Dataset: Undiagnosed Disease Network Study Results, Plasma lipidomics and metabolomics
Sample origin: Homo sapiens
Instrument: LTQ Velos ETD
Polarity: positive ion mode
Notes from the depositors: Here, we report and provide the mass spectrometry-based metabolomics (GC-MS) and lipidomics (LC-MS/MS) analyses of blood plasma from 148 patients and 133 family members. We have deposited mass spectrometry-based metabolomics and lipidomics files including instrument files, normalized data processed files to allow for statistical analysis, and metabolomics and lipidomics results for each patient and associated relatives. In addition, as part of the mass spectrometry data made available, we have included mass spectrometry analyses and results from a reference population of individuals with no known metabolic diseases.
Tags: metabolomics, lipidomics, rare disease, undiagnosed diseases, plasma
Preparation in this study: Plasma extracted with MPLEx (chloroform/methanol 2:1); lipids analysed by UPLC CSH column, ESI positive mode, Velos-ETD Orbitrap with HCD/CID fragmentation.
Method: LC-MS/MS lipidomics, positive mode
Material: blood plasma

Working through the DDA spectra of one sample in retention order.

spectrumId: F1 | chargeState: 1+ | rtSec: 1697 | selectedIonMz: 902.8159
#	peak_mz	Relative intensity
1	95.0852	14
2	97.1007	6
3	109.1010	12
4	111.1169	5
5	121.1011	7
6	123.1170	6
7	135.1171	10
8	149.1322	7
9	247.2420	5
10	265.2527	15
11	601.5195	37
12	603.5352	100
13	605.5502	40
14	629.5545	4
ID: Level 3: TG 54:3 | C57H104O6 | [M+NH4]+.
Annotated peaks: 95.0852 C7H11+ | 97.1007 C7H13+ | 109.1010 C8H13+ | 111.1169 C8H15+ | 121.1011 C9H13+ | 123.1170 C9H15+ | 135.1171 C10H15+ | 149.1322 C11H17+ | 247.2420 C18H31+ | 265.2527 C18H33O+ | 601.5195 C39H69O4+ | 603.5352 C39H71O4+ | 605.5502 C39H73O4+

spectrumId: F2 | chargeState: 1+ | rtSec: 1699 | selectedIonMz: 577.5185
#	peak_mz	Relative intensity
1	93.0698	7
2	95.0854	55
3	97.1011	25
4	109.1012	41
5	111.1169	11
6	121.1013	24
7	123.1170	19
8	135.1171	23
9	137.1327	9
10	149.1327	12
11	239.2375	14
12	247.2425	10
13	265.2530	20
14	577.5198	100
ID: The ion is C37H69O4+. Class: Glycerolipids.
Annotated peaks: 93.0698 C7H9+ | 95.0854 C7H11+ | 97.1011 C7H13+ | 109.1012 C8H13+ | 111.1169 C8H15+ | 121.1013 C9H13+ | 123.1170 C9H15+ | 135.1171 C10H15+ | 137.1327 C10H17+ | 149.1327 C11H17+ | 239.2375 C16H31O+ | 247.2425 C18H31+ | 265.2530 C18H33O+ | 577.5198 C37H69O4+ precursor

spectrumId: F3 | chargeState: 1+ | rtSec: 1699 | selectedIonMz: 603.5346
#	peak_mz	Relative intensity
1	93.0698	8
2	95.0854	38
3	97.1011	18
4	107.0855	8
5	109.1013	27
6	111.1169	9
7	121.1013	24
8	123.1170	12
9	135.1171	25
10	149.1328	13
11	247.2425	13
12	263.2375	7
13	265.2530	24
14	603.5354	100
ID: The ion is C39H71O4+. Class: Glycerolipids.
Annotated peaks: 93.0698 C7H9+ | 95.0854 C7H11+ | 97.1011 C7H13+ | 107.0855 C8H11+ | 109.1013 C8H13+ | 111.1169 C8H15+ | 121.1013 C9H13+ | 123.1170 C9H15+ | 135.1171 C10H15+ | 149.1328 C11H17+ | 247.2425 C18H31+ | 263.2375 C18H31O+ | 265.2530 C18H33O+ | 603.5354 C39H71O4+ precursor

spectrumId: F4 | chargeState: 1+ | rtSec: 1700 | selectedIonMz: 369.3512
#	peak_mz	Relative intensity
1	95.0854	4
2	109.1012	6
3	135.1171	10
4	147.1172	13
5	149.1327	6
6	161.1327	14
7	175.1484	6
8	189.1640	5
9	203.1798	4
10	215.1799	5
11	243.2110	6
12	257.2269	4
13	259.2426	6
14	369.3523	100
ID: The ion is C27H45+.
Annotated peaks: 95.0854 C7H11+ | 109.1012 C8H13+ | 135.1171 C10H15+ | 147.1172 C11H15+ | 149.1327 C11H17+ | 161.1327 C12H17+ | 175.1484 C13H19+ loss of C14H26 | 189.1640 C14H21+ loss of C13H24 | 203.1798 C15H23+ loss of C12H22 | 215.1799 C16H23+ loss of C11H22 | 243.2110 C18H27+ loss of C9H18 | 257.2269 C19H29+ loss of C8H16 | 259.2426 C19H31+ loss of C8H14 | 369.3523 C27H45+ precursor

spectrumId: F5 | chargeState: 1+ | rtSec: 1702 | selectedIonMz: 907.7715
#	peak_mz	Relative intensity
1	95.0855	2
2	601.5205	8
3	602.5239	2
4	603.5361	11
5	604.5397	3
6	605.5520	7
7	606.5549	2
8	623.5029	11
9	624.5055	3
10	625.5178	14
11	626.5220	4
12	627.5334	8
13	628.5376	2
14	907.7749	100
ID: Likely formula C57H104O6 ([M+Na]+, ion C57H104NaO6+). Class: Glycerolipids.
Annotated peaks: 95.0855 C7H11+ | 601.5205 C39H69O4+ | 603.5361 C39H71O4+ | 605.5520 C39H73O4+ | 623.5029 C39H68NaO4+ | 907.7749 C57H104NaO6+ precursor

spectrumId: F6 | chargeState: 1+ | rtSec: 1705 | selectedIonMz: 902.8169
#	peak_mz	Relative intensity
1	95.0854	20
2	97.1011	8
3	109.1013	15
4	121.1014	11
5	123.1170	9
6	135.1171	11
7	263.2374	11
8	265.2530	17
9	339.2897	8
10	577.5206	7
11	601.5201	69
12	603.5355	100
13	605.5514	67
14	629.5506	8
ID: Lipid: TG 54:3 (C57H104O6, [M+NH4]+).
Annotated peaks: 95.0854 C7H11+ | 97.1011 C7H13+ | 109.1013 C8H13+ | 121.1014 C9H13+ | 123.1170 C9H15+ | 135.1171 C10H15+ | 263.2374 C18H31O+ | 265.2530 C18H33O+ | 339.2897 C21H39O3+ | 577.5206 C37H69O4+ | 601.5201 C39H69O4+ | 603.5355 C39H71O4+ | 605.5514 C39H73O4+ | 629.5506 C41H73O4+

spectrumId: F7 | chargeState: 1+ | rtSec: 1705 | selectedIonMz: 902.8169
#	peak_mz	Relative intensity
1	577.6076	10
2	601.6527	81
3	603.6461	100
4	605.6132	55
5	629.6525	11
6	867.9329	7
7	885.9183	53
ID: The ion is C57H108NO6+.
Annotated peaks: 603.6461 C42H83O+

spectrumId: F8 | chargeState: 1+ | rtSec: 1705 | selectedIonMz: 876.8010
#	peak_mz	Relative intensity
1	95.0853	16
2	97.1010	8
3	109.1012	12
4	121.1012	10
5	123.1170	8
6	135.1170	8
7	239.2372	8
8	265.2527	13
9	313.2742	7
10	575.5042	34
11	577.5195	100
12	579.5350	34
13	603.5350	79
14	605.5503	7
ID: Level 3: TG 52:2 | C55H102O6 | [M+NH4]+.
Annotated peaks: 95.0853 C7H11+ | 97.1010 C7H13+ | 109.1012 C8H13+ | 121.1012 C9H13+ | 123.1170 C9H15+ | 135.1170 C10H15+ | 239.2372 C16H31O+ | 265.2527 C18H33O+ | 313.2742 C19H37O3+ | 575.5042 C37H67O4+ | 577.5195 C37H69O4+ | 579.5350 C37H71O4+ | 603.5350 C39H71O4+ | 605.5503 C39H73O4+

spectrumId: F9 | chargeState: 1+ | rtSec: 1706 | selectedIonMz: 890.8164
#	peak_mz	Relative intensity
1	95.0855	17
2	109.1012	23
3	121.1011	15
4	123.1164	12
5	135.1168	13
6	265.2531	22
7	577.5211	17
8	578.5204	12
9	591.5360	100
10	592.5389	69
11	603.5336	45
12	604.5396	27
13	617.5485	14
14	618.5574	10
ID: triacylglycerol; TG 53:2; C56H104O6; [M+NH4]+. Only the total of carbons and double bonds is known.
Annotated peaks: 95.0855 C7H11+ | 109.1012 C8H13+ | 121.1011 C9H13+ | 123.1164 C9H15+ | 135.1168 C10H15+ | 265.2531 C18H33O+ | 577.5211 C37H69O4+ | 591.5360 C38H71O4+ | 603.5336 C39H71O4+ | 617.5485 C40H73O4+ | 618.5574 C40H74O4+•

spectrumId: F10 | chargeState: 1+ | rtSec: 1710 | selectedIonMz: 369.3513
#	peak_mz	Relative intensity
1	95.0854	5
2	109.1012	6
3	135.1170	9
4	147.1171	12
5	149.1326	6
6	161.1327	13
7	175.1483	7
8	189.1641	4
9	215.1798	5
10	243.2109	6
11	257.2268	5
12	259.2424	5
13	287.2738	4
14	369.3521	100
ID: The ion is C27H45+. Class: Steroids and steroid derivatives.
Annotated peaks: 95.0854 C7H11+ | 109.1012 C8H13+ | 135.1170 C10H15+ | 147.1171 C11H15+ | 149.1326 C11H17+ | 161.1327 C12H17+ | 175.1483 C13H19+ loss of C14H26 | 189.1641 C14H21+ loss of C13H24 | 215.1798 C16H23+ loss of C11H22 | 243.2109 C18H27+ loss of C9H18 | 257.2268 C19H29+ loss of C8H16 | 259.2424 C19H31+ loss of C8H14 | 287.2738 C21H35+ loss of C6H10 | 369.3521 C27H45+ precursor

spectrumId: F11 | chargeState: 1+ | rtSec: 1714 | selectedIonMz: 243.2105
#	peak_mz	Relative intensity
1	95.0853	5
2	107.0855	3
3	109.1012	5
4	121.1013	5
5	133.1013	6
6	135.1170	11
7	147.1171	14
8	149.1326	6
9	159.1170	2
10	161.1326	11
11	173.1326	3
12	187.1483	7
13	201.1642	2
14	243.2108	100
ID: The ion is C18H27+.
Annotated peaks: 95.0853 C7H11+ loss of C11H16 | 107.0855 C8H11+ loss of C10H16 | 109.1012 C8H13+ loss of C10H14 | 121.1013 C9H13+ loss of C9H14 | 133.1013 C10H13+ loss of C8H14 | 135.1170 C10H15+ loss of C8H12 | 147.1171 C11H15+ loss of C7H12 | 149.1326 C11H17+ loss of C7H10 | 159.1170 C12H15+ loss of C6H12 | 161.1326 C12H17+ loss of C6H10 | 173.1326 C13H17+ loss of C5H10 | 187.1483 C14H19+ loss of C4H8 | 201.1642 C15H21+ loss of C3H6 | 243.2108 C18H27+ precursor

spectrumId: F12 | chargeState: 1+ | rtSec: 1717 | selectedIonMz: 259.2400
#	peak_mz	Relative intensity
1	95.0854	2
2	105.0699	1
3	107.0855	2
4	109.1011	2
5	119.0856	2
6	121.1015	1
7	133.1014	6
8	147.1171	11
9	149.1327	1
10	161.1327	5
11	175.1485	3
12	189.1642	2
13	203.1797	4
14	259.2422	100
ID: The ion is C19H31+.
Annotated peaks: 95.0854 C7H11+ loss of C12H20 | 105.0699 C8H9+ loss of C11H22 | 107.0855 C8H11+ loss of C11H20 | 109.1011 C8H13+ loss of C11H18 | 119.0856 C9H11+ loss of C10H20 | 121.1015 C9H13+ loss of C10H18 | 133.1014 C10H13+ loss of C9H18 | 147.1171 C11H15+ loss of C8H16 | 149.1327 C11H17+ loss of C8H14 | 161.1327 C12H17+ loss of C7H14 | 175.1485 C13H19+ loss of C6H12 | 189.1642 C14H21+ loss of C5H10 | 203.1797 C15H23+ loss of C4H8 | 259.2422 C19H31+ precursor
